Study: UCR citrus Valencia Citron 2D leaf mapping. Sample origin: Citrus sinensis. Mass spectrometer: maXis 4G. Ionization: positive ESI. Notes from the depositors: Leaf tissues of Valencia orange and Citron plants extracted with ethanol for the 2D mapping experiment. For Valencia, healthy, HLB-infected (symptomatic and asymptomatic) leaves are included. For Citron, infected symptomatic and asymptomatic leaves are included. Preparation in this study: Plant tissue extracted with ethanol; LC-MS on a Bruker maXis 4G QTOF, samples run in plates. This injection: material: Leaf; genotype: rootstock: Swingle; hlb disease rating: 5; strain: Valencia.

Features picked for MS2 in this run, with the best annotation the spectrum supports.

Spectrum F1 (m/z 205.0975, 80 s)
{115.0557 2.1 / 118.0650 9.9 [C8H8N+ (C3H5NO2 lost)] / 132.0808 4.8 [C9H10N+ (C2H3NO2 lost)] / 142.0643 2.4 [C10H8N+ (CH5NO2 lost)] / 143.0731 2.3 / 144.0793 6.9 / 146.0604 22.8 [C9H8NO+ (C2H5NO lost)] / 159.0927 4.6 [C10H11N2+ (CH2O2 lost)] / 170.0595 4.1 [C11H8NO+ (H2O + NH3 lost)] / 188.0707 100.0 [C11H10NO2+ (NH3 lost)] / 189.0749 8.5 / 205.0987 28.3 [C11H13N2O2+ precursor]}
Annotation?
Tryptophan, C11H12N2O2, [M+H]+, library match (level 2). SMILES OC(=O)C(N)Cc1c[nH]c2ccccc12 Ambiguous: O=C(O)CNCc1c[nH]c2ccccc12 fits too. Class: Organoheterocyclic compounds > Indoles and derivatives.

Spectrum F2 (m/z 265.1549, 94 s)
{89.1074 3.5 [C4H13N2+ (*NCCCCN)] / 117.0350 2.6 / 145.0282 24.1 [C9H5O2+ (C5H16N2O lost)] / 149.0598 2.8 [C9H9O2+ (*C=Cc1ccc(O)c(OC)c1)] / 177.0546 100.0 [C10H9O3+ feruloyl acylium] / 178.0579 8.4 / 248.1301 6.9 / 265.1556 45.0 [C14H21N2O3+ precursor]}
What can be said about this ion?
[M+H]+ of Feruloylputrescine (C14H20N2O3); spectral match. COc1cc(C=CC(=O)NCCCCN)ccc1O

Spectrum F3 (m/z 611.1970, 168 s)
{85.0289 10.1 [C4H5O2+] / 129.0546 10.7 [C6H9O3+] / 147.0653 8.9 / 153.0187 12.9 [C7H5O4+] / 177.0549 15.9 [C10H9O3+] / 286.0463 3.8 / 301.0707 23.9 [C16H13O6+] / 302.0764 3.5 / 303.0869 100.0 [C16H15O6+] / 304.0896 13.1 / 345.0974 5.5 [C18H17O7+] / 413.1260 4.1 / 431.1368 6.6 / 449.1439 12.7 [C22H25O10+ (C6H10O5 lost)] / 463.1208 6.4 / 465.1392 19.1 [C22H25O11+ (C6H10O4 lost)] / 466.1418 4.1 / 609.1825 5.7}
Best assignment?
[M+H]+ of C28H34O15. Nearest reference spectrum Hesperidin, c1cc(OC)c(O)cc1C1CC(=O)c2c(O)cc(OC3OC(COC4OC(C)C(O)C(O)C4O)C(O)C(O)C3O)cc2O1; the fit is partial, so an isomer is as likely. Could also be 7-[(2-O-alpha-L-Rhamnopyranosyl-beta-D-glucopyranosyl)oxy]-4',5-dihydroxy-3'-methoxyflavanone (COc1cc(C2CC(=O)c3c(O)cc(OC4OC(CO)C(O)C(O)C4OC4OC(C)C(O)C(O)C4O)cc3O2)ccc1O). Compound class: Phenylpropanoids and polyketides / Flavonoids.

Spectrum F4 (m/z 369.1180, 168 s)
{119.0491 6.2 [C8H7O+] / 147.0441 12.6 [C9H7O2+] / 175.0393 30.8 [C10H7O3+ (C7H14O6 lost)] / 176.0423 3.6 / 179.0717 3.5 / 207.0655 100.0 [C11H11O4+ (C6H10O5 lost)] / 208.0689 8.6 / 351.1082 16.7 [C17H19O8+ (H2O lost)] / 369.1185 26.4 [C17H21O9+ precursor]}
Identity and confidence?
The ion is C17H21O9+. Likely class: Cinnamic acids and derivatives.

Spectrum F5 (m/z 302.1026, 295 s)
{201.0456 1.3 / 230.0819 2.1 [C13H12NO3+ (C3H4O2 lost)] / 231.0884 1.3 / 244.0598 10.1 [C13H10NO4+ (C3H6O lost)] / 257.0688 3.1 / 258.0763 5.1 [C14H12NO4+ (C2H4O lost)] / 259.0883 2.0 / 270.0727 1.5 / 272.0588 6.6 / 286.0730 4.6 / 287.0790 52.6 [C15H13NO5+•] / 288.0850 3.8 / 302.1027 100.0 [C16H16NO5+ precursor]}
What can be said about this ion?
C16H16NO5+; most likely C16H15NO5 as [M+H]+. No structure assigned. Likely class: Quinolines and derivatives.
Possible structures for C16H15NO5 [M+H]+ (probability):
0.32 Citpressine I, COc1cc(O)c2c(=O)c3ccc(O)c(OC)c3n(C)c2c1
0.09 grandisine I, COc1cc(O)c2c(=O)c3ccc(OC)c(O)c3n(C)c2c1
0.59 something else

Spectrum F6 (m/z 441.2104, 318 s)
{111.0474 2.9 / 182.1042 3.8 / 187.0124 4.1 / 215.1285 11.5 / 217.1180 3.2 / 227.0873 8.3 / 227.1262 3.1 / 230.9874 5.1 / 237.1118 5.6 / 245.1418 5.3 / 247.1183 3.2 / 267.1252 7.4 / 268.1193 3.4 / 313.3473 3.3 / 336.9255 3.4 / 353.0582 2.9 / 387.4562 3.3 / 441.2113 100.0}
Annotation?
No annotation.

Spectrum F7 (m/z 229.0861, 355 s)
{131.0505 1.5 / 145.0640 1.4 [C10H9O+ (C4H4O2 lost)] / 147.0446 1.3 [C9H7O2+ (C5H6O lost)] / 155.0841 3.1 / 159.0446 5.5 [C10H7O2+ (C4H6O lost)] / 173.0582 1.7 / 173.0934 1.4 / 175.0387 12.4 [C10H7O3+ (C4H6 lost)] / 176.0420 1.5 / 183.0807 2.6 [C13H11O+ (CH2O2 lost)] / 185.0561 2.3 / 187.0401 5.3 [C11H7O3+ (C3H6 lost)] / 187.0751 1.9 [C12H11O2+ (C2H2O lost)] / 201.0541 3.6 [C12H9O3+ (C2H4 lost)] / 211.0716 2.0 / 213.0551 4.1 [C13H9O3+ (CH4 lost)] / 214.0628 6.3 [C13H10O3+•] / 229.0858 100.0 [C14H13O3+ precursor]}
Which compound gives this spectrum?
C14H13O3+; most likely C14H12O3 as [M+H]+. No structure assigned.
Possible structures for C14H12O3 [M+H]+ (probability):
0.19 Seselin, CC1(C)C=Cc2c(ccc3ccc(=O)oc23)O1
0.11 Xanthyletin, CC1(C)C=Cc2cc3ccc(=O)oc3cc2O1
0.70 something else

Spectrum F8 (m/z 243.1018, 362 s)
{128.0614 2.3 / 131.0491 14.6 [C9H7O+ (C6H8O2 lost)] / 132.0515 1.7 / 145.0655 1.4 / 159.0437 3.6 [C10H7O2+ (C5H8O lost)] / 173.0601 7.3 [C11H9O2+ (C4H6O lost)] / 175.0388 7.6 [C10H7O3+ (C5H8 lost)] / 183.0792 1.3 / 185.0600 2.7 [C12H9O2+ (C3H6O lost)] / 187.0401 7.1 [C11H7O3+ (C4H8 lost)] / 189.0557 34.7 [C11H9O3+ (C4H6 lost)] / 190.0580 3.6 / 201.0550 11.3 [C12H9O3+ (C3H6 lost)] / 202.0567 1.3 / 203.0692 1.7 / 212.0830 1.9 / 213.0566 2.3 / 243.1015 100.0 [C15H15O3+ precursor]}
Annotation?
The ion is C15H15O3+. Likely class: Coumarins and derivatives.

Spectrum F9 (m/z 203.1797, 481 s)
{81.0708 8.1 [C6H9+ (C9H14 lost)] / 95.0861 8.9 [C7H11+ (C8H12 lost)] / 105.0709 6.9 [C8H9+ (C7H14 lost)] / 107.0864 4.2 [C8H11+ (C7H12 lost)] / 109.1008 17.7 [C8H13+ (C7H10 lost)] / 119.0862 17.5 [C9H11+ (C6H12 lost)] / 120.0906 3.4 / 121.0993 6.2 / 123.1178 2.6 [C9H15+ (C6H8 lost)] / 131.0849 3.5 [C10H11+ (C5H12 lost)] / 132.0945 3.0 / 133.1018 23.6 [C10H13+ (C5H10 lost)] / 135.1176 6.9 [C10H15+ (C5H8 lost)] / 147.1170 24.3 [C11H15+ (C4H8 lost)] / 161.1331 17.4 [C12H17+ (C3H6 lost)] / 165.0535 2.2 / 175.1495 5.0 / 203.1788 100.0 [C15H23+ precursor]}
What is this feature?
The ion is C15H23+.

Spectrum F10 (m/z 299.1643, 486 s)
{147.0441 5.6 [C9H7O2+ (C10H16O lost)] / 175.0393 100.0 [C10H7O3+ (C9H16 lost)] / 176.0423 7.5 / 189.0573 2.6 / 231.1016 94.7 [C14H15O3+ (C5H8 lost)] / 232.1051 12.5 / 299.1643 8.6 [C19H23O3+ precursor]}
Best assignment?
The ion is C19H23O3+. Likely class: Coumarins and derivatives.
